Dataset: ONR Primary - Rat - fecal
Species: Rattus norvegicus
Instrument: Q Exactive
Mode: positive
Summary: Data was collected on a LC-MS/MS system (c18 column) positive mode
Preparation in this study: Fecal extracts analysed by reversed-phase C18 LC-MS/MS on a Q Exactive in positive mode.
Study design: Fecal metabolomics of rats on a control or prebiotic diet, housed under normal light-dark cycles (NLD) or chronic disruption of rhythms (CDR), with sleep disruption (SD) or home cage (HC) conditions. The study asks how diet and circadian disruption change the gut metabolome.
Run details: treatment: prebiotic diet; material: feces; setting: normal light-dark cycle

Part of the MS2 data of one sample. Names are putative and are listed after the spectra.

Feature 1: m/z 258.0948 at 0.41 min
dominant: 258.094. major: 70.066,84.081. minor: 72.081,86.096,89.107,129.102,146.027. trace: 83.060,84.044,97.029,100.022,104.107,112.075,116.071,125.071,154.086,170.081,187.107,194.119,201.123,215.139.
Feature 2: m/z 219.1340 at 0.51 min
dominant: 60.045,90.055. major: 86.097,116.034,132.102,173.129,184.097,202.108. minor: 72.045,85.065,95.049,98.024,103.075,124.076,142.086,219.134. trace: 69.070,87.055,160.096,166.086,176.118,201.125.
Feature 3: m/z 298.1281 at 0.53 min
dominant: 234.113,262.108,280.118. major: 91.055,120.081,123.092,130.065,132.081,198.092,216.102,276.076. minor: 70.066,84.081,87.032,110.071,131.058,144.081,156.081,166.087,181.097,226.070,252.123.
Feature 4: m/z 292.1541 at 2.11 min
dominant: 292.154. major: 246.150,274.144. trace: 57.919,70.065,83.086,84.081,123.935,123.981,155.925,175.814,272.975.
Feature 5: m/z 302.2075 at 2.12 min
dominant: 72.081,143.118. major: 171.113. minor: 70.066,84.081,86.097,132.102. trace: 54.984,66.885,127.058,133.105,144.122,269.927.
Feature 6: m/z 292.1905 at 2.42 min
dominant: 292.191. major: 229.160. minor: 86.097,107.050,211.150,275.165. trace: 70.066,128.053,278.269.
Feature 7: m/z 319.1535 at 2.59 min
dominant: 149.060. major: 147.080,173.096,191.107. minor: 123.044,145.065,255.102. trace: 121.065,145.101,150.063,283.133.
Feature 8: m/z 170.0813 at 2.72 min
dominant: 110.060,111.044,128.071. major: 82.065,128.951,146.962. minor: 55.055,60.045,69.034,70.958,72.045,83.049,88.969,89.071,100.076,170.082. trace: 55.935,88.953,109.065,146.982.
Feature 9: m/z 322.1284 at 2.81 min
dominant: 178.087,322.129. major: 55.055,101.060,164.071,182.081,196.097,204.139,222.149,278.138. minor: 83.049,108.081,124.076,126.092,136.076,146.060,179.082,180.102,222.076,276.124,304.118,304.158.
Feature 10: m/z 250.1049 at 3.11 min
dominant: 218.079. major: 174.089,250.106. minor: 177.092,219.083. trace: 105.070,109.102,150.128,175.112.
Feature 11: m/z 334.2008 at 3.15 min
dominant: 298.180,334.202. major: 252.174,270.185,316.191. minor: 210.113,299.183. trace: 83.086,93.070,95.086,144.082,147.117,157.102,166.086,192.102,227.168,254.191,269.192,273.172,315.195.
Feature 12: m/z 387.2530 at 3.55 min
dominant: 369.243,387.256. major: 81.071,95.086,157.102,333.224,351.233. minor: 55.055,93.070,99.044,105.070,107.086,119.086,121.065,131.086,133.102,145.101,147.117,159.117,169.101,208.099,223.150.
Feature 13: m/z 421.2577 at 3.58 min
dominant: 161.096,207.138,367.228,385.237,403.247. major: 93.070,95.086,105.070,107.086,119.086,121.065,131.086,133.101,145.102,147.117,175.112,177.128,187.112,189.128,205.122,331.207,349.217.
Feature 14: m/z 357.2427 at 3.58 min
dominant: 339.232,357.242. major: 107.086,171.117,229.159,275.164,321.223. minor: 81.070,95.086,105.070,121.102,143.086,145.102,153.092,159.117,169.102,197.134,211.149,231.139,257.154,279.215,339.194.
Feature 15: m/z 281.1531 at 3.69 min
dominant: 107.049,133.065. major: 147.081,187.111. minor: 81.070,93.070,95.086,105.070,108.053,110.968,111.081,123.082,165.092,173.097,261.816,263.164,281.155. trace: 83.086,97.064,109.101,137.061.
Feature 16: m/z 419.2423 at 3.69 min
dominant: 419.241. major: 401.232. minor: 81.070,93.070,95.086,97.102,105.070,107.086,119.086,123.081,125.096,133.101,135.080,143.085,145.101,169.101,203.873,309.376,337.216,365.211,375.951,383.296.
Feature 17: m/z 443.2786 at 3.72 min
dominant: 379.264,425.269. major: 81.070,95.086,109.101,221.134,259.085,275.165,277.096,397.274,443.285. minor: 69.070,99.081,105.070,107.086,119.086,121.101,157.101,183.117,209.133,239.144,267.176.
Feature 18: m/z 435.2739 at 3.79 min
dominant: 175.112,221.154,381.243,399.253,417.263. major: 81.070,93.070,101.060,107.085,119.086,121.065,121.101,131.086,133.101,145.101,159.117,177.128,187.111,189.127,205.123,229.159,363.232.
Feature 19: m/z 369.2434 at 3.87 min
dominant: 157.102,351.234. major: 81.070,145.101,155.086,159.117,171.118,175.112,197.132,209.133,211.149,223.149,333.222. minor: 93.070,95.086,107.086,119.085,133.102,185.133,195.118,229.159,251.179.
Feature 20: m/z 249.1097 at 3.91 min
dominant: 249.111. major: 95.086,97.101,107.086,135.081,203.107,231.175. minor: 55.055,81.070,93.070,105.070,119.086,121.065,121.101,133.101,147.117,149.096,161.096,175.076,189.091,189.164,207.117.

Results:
1 (258.0948): Composition C9H17NNaO6+; not identified further. This ion alone may not settle the call.
Peaks:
  70.066 C4H8N+
  72.081 C4H10N+
  84.044 C4H6NO+
  84.081 C5H10N+
  86.096 C5H12N+
  97.029 C5H5O2+
  104.107 C5H14NO+
  112.075 C6H10NO+
  116.071 C5H10NO2+
  154.086 C8H12NO2+
  170.081 C8H12NO3+
  258.094 C9H17NNaO6+ precursor
2 (219.1340): C9H19N2O4+; most likely C9H18N2O4 as [M+H]+. No structure assigned. Likely class: Carboxylic acids and derivatives.
Peaks:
  60.045 C2H6NO+
  72.045 C3H6NO+
  85.065 C5H9O+
  86.097 C5H12N+
  90.055 C3H8NO2+
  95.049 C6H7O+
  98.024 C4H4NO2+
  103.075 C5H11O2+
  116.034 C4H6NO3+
  124.076 C7H10NO+
  132.102 C6H14NO2+
  142.086 C7H12NO2+
  173.129 C8H17N2O2+
  184.097 C9H14NO3+
  202.108 C9H16NO4+
  219.134 C9H19N2O4+ precursor
Structure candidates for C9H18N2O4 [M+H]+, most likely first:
  Pantothenamide, CC(C)(CO)C(O)C(=O)NCCC(N)=O (0.47)
  CC(C)(CN)C(O)C(=O)NCCC(=O)O (0.04)
  not listed (0.49)
3 (298.1281): C14H20NO6+; most likely C14H19NO6 as [M+H]+. No structure assigned. Likely class: Carboxylic acids and derivatives.
Peaks:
  70.066 C4H8N+
  84.081 C5H10N+
  91.055 C7H7+
  120.081 C8H10N+
  130.065 C9H8N+
  132.081 C9H10N+
  144.081 C10H10N+
  156.081 C11H10N+
  166.087 C9H12NO2+
  198.092 C13H12NO+
  216.102 C13H14NO2+
  234.113 C13H16NO3+
  252.123 C13H18NO4+
  262.108 C14H16NO4+
  280.118 C14H18NO5+
Structure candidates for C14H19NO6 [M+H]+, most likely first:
  O=C(O)C(Cc1ccccc1)NCC1(O)OCC(O)C1O (0.24)
  O=C(O)C(Cc1ccccc1)NCC(=O)C(O)C(O)CO (0.19)
  not listed (0.57)
4 (292.1541): C16H22NO4+; most likely C16H21NO4 as [M+H]+. No structure assigned.
Peaks:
  70.065 C4H8N+
  83.086 C6H11+
  84.081 C5H10N+
  246.150 C15H20NO2+
  274.144 C16H20NO3+
  292.154 C16H22NO4+ precursor
Structure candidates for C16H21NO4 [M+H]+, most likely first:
  O=C1CC2CC3C(=O)C4(O)N5CCCC13C4(C2)C(O)CC5 (0.21)
  O=C1C=C2C(O)(CCCN3CCC4=CCC(O)CC423)CO1 (0.04)
  not listed (0.75)
5 (302.2075): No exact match. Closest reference: H-Leu-Ile-OH, CCC(C)C(NC(=O)C(N)CC(C)C)C(=O)O ([M+H]+ 245.1860), shifted by +57.0215 (+C2H3NO). Likely C14H27N3O4, observed as [M+H]+. The scaffold is a hypothesis.
Peaks:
  70.066 C4H8N+
  72.081 C4H10N+
  84.081 C5H10N+
  86.097 C5H12N+
  132.102 C6H14NO2+
  143.118 C7H15N2O+
6 (292.1905): Composition C17H26NO3+; not identified further.
Peaks:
  70.066 C4H8N+
  86.097 C5H12N+
  107.050 C7H7O+
  229.160 C16H21O+
  275.165 C17H23O3+
  292.191 C17H26NO3+ precursor
7 (319.1535): Best ion formula, uncertain: C18H23O5+.
Peaks:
  123.044 C7H7O2+
  145.065 C10H9O+
  147.080 C10H11O+
  149.060 C9H9O2+
  173.096 C12H13O+
  191.107 C12H15O2+
  255.102 C16H15O3+
8 (170.0813): Composition C8H12NO3+; not identified further.
Peaks:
  55.055 C4H7+
  60.045 C2H6NO+
  69.034 C4H5O+
  72.045 C3H6NO+
  82.065 C5H8N+
  83.049 C5H7O+
  100.076 C5H10NO+
  110.060 C6H8NO+
  111.044 C6H7O2+
  128.071 C6H10NO2+
  170.082 C8H12NO3+ precursor
9 (322.1284): Composition C16H20NO6+; not identified further.
Peaks:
  55.055 C4H7+
  83.049 C5H7O+
  101.060 C5H9O2+
  108.081 C7H10N+
  124.076 C7H10NO+
  126.092 C7H12NO+
  136.076 C8H10NO+
  146.060 C9H8NO+
  164.071 C9H10NO2+
  178.087 C10H12NO2+
  180.102 C10H14NO2+
  182.081 C9H12NO3+
  196.097 C10H14NO3+
  204.139 C13H18NO+
  222.076 C11H12NO4+
  222.149 C13H20NO2+
  276.124 C15H18NO4+
  304.118 C16H18NO5+
  322.129 C16H20NO6+ precursor
10 (250.1049): C11H17NNaO4+; most likely C11H17NO4 as [M+Na]+. No structure assigned.
Peaks:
  174.089 C9H13NNaO+
  177.092 C11H13O2+
  218.079 C10H13NNaO3+
  250.106 C11H17NNaO4+ precursor
11 (334.2008): C19H28NO4+; most likely C19H27NO4 as [M+H]+. No structure assigned.
Peaks:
  210.113 C11H16NO3+
  252.174 C18H22N+
  270.185 C18H24NO+
  298.180 C19H24NO2+
  316.191 C19H26NO3+
  334.202 C19H28NO4+ precursor
Structure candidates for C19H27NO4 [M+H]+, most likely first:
  Drotebanol, COc1ccc2c(c1OC)C13CCN(C)C(C2)C1(O)CCC(O)C3 (0.31)
  not listed (0.69)
12 (387.2530): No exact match. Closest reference: Carda-5,20(22)-dienolide, 3,14-dihydroxy-, (3beta,9xi)-, CC12CCC(O)CC1=CCC1C2CCC2(C)C(C3=CC(=O)OC3)CCC12O ([M+H]+ 373.2373), shifted by +14.0157 (+CH2). Ion C24H35O4+, neutral C24H34O4. Most simply one more CH2 (methylated form or homolog), position undetermined. The scaffold is a hypothesis.
Peaks:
  55.055 C4H7+
  81.071 C6H9+
  93.070 C7H9+
  95.086 C7H11+
  105.070 C8H9+
  107.086 C8H11+
  119.086 C9H11+
  131.086 C10H11+
  133.102 C10H13+
  145.101 C11H13+
  147.117 C11H15+
  157.102 C12H13+
  159.117 C12H15+
  169.101 C13H13+
  351.233 C24H31O2+
  369.243 C24H33O3+
  387.256 C24H35O4+ precursor
13 (421.2577): Best ion formula, uncertain: C24H37O6+.
Peaks:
  93.070 C7H9+
  95.086 C7H11+
  105.070 C8H9+
  107.086 C8H11+
  119.086 C9H11+
  121.065 C8H9O+
  131.086 C10H11+
  133.101 C10H13+
  145.102 C11H13+
  147.117 C11H15+
  161.096 C11H13O+
  175.112 C12H15O+
  177.128 C12H17O+
  187.112 C13H15O+
  189.128 C13H17O+
  205.122 C13H17O2+
  207.138 C13H19O2+
  331.207 C24H27O+
  349.217 C24H29O2+
  367.228 C24H31O3+
  385.237 C24H33O4+
  403.247 C24H35O5+
14 (357.2427): Composition C23H33O3+; not identified further. Likely class: Steroids and steroid derivatives.
Peaks:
  81.070 C6H9+
  95.086 C7H11+
  105.070 C8H9+
  107.086 C8H11+
  121.102 C9H13+
  143.086 C11H11+
  145.102 C11H13+
  153.092 C9H13O2+
  159.117 C12H15+
  169.102 C13H13+
  171.117 C13H15+
  197.134 C15H17+
  211.149 C16H19+
  229.159 C16H21O+
  231.139 C15H19O2+
  257.154 C17H21O2+
  275.164 C17H23O3+
  339.232 C23H31O2+
  357.242 C23H33O3+ precursor
15 (281.1531): Composition C19H21O2+; not identified further.
Peaks:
  81.070 C6H9+
  93.070 C7H9+
  95.086 C7H11+
  105.070 C8H9+
  107.049 C7H7O+
  111.081 C7H11O+
  123.082 C8H11O+
  133.065 C9H9O+
  147.081 C10H11O+
  165.092 C10H13O2+
  173.097 C12H13O+
  187.111 C13H15O+
  281.155 C19H21O2+ precursor
16 (419.2423): Composition C24H35O6+; not identified further.
Peaks:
  81.070 C6H9+
  93.070 C7H9+
  95.086 C7H11+
  97.102 C7H13+
  105.070 C8H9+
  107.086 C8H11+
  119.086 C9H11+
  123.081 C8H11O+
  125.096 C8H13O+
  133.101 C10H13+
  135.080 C9H11O+
  143.085 C11H11+
  145.101 C11H13+
  169.101 C13H13+
  337.216 C23H29O2+
  365.211 C24H29O3+
  401.232 C24H33O5+
  419.241 C24H35O6+ precursor
17 (443.2786): Composition C27H39O5+; not identified further.
Peaks:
  69.070 C5H9+
  81.070 C6H9+
  95.086 C7H11+
  99.081 C6H11O+
  105.070 C8H9+
  107.086 C8H11+
  109.101 C8H13+
  119.086 C9H11+
  121.101 C9H13+
  157.101 C12H13+
  183.117 C14H15+
  209.133 C16H17+
  239.144 C17H19O+
  275.165 C17H23O3+
  379.264 C26H35O2+
  397.274 C26H37O3+
  425.269 C27H37O4+
  443.285 C27H39O5+ precursor
18 (435.2739): Composition C25H39O6+; not identified further.
Peaks:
  81.070 C6H9+
  93.070 C7H9+
  101.060 C5H9O2+
  107.085 C8H11+
  119.086 C9H11+
  121.065 C8H9O+
  121.101 C9H13+
  131.086 C10H11+
  133.101 C10H13+
  145.101 C11H13+
  159.117 C12H15+
  175.112 C12H15O+
  177.128 C12H17O+
  187.111 C13H15O+
  189.127 C13H17O+
  205.123 C13H17O2+
  221.154 C14H21O2+
  229.159 C16H21O+
  363.232 C25H31O2+
  381.243 C25H33O3+
  399.253 C25H35O4+
  417.263 C25H37O5+
19 (369.2434): Level 3: related to the [M+H-2H2O]+ ion of 3-alpha-7-beta-12-keto, CC(CCC(=O)O)C1CCC2C3C(O)CC4CC(O)CCC4(C)C3CC(=O)C12C, with -H2 (-2.0157 Da). Ion formula C24H33O3+. The scaffold is a hypothesis.
Peaks:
  93.070 C7H9+
  95.086 C7H11+
  107.086 C8H11+
  119.085 C9H11+
  133.102 C10H13+
  145.101 C11H13+
  155.086 C12H11+
  157.102 C12H13+
  159.117 C12H15+
  171.118 C13H15+
  185.133 C14H17+
  195.118 C15H15+
  197.132 C15H17+
  209.133 C16H17+
  211.149 C16H19+
  223.149 C17H19+
  229.159 C16H21O+
  251.179 C19H23+
  333.222 C24H29O+
  351.234 C24H31O2+
20 (249.1097): Composition C12H18NaO4+; not identified further. This ion alone may not settle the call.
Peaks:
  55.055 C4H7+
  81.070 C6H9+
  93.070 C7H9+
  95.086 C7H11+
  97.101 C7H13+
  105.070 C8H9+
  107.086 C8H11+
  119.086 C9H11+
  121.065 C8H9O+
  121.101 C9H13+
  133.101 C10H13+
  135.081 C9H11O+
  147.117 C11H15+
  149.096 C10H13O+
  161.096 C11H13O+
  175.076 C11H11O2+
  189.091 C12H13O2+
  249.111 C12H18NaO4+ precursor
